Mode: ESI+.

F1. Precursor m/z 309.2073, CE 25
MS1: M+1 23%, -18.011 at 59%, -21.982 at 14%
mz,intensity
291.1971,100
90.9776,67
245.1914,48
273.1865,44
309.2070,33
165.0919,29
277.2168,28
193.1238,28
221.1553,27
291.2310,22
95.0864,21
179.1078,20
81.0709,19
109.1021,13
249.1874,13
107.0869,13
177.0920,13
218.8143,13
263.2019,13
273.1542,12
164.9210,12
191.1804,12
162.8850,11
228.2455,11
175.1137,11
The ion is C18H29O4+. Observed at 5.8 min.
Assigned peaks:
- m/z 81.0709 C6H9+
- m/z 95.0864 C7H11+
- m/z 107.0869 C8H11+
- m/z 109.1021 C8H13+
- m/z 165.0919 C10H13O2+
- m/z 175.1137 C12H15O+
- m/z 177.0920 C11H13O2+
- m/z 179.1078 C11H15O2+
- m/z 191.1804 C14H23+
- m/z 193.1238 C12H17O2+
- m/z 221.1553 C14H21O2+ loss of C4H8O2
- m/z 245.1914 C17H25O+ loss of CH2O2 + H2O
- m/z 249.1874 C16H25O2+ loss of C2H4O2
- m/z 263.2019 C17H27O2+ loss of CH2O2
- m/z 273.1865 C18H25O2+ loss of 2 H2O
- m/z 291.1971 C18H27O3+ loss of H2O
- m/z 309.2070 C18H29O4+ precursor

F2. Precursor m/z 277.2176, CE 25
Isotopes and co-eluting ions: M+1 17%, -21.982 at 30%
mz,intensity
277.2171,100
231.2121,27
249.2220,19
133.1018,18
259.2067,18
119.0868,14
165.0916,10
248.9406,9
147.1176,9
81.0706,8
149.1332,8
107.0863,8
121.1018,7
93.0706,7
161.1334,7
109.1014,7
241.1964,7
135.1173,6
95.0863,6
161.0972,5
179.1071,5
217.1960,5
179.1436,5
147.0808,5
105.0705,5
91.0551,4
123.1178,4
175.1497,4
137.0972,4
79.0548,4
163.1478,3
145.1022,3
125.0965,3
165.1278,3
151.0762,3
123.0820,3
The ion is C18H29O2+. Observed at 5.8 min.
Assigned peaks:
- m/z 79.0548 C6H7+
- m/z 81.0706 C6H9+
- m/z 91.0551 C7H7+
- m/z 93.0706 C7H9+
- m/z 95.0863 C7H11+
- m/z 105.0705 C8H9+
- m/z 107.0863 C8H11+
- m/z 109.1014 C8H13+
- m/z 119.0868 C9H11+
- m/z 121.1018 C9H13+
- m/z 123.0820 C8H11O+
- m/z 123.1178 C9H15+
- m/z 125.0965 C8H13O+
- m/z 133.1018 C10H13+
- m/z 135.1173 C10H15+
- m/z 137.0972 C9H13O+
- m/z 145.1022 C11H13+
- m/z 147.0808 C10H11O+
- m/z 147.1176 C11H15+
- m/z 149.1332 C11H17+
- m/z 151.0762 C9H11O2+
- m/z 161.0972 C11H13O+
- m/z 161.1334 C12H17+
- m/z 165.0916 C10H13O2+
- m/z 175.1497 C13H19+
- m/z 179.1436 C12H19O+ loss of C6H10O
- m/z 217.1960 C16H25+ loss of C2H4O2
- m/z 231.2121 C17H27+ loss of CH2O2
- m/z 241.1964 C18H25+ loss of 2 H2O
- m/z 277.2171 C18H29O2+ precursor

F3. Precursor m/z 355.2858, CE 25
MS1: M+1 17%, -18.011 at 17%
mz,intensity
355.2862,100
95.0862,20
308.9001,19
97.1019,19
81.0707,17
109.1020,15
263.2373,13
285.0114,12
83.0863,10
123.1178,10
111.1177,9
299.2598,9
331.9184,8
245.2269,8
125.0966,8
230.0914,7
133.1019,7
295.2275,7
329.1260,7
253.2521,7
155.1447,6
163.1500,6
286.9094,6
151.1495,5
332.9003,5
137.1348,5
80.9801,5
The ion is C21H39O4+. Observed at 5.8 min.
Assigned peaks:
- m/z 81.0707 C6H9+
- m/z 83.0863 C6H11+
- m/z 95.0862 C7H11+
- m/z 97.1019 C7H13+
- m/z 109.1020 C8H13+
- m/z 111.1177 C8H15+
- m/z 123.1178 C9H15+
- m/z 125.0966 C8H13O+
- m/z 133.1019 C10H13+
- m/z 151.1495 C11H19+
- m/z 155.1447 C10H19O+
- m/z 163.1500 C12H19+
- m/z 299.2598 C18H35O3+ loss of C3H4O
- m/z 355.2862 C21H39O4+ precursor

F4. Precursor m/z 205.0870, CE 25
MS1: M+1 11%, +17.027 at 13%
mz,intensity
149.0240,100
The ion is C12H13O3+. Observed at 5.8 min.
Assigned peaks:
- m/z 149.0240 C8H5O3+ loss of C4H8

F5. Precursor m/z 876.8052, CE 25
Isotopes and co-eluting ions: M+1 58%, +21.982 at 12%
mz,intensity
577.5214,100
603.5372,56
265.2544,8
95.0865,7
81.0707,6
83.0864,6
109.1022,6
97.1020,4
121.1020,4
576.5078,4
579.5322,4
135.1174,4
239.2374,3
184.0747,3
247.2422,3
triacylglycerol; TG 52:2; C55H102O6; [M+NH4]+. Observed at 5.8 min.
Assigned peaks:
- m/z 81.0707 C6H9+
- m/z 83.0864 C6H11+
- m/z 95.0865 C7H11+
- m/z 97.1020 C7H13+
- m/z 109.1022 C8H13+
- m/z 121.1020 C9H13+
- m/z 265.2544 C18H33O+

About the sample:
Organism: Mus musculus
Instrument: Thermo Q Exactive Plus Orbitrap
Run details: genotype: LBP overexpression knock-in (LBP KI/KI); material: liver; treatment: normal diet; time: 16 weeks; method: positive mode, reversed phase C18; chromatography: Reversed phase; ACQUITY UPLC CSH C18 (100 x 2.1mm,1.7um)
Title: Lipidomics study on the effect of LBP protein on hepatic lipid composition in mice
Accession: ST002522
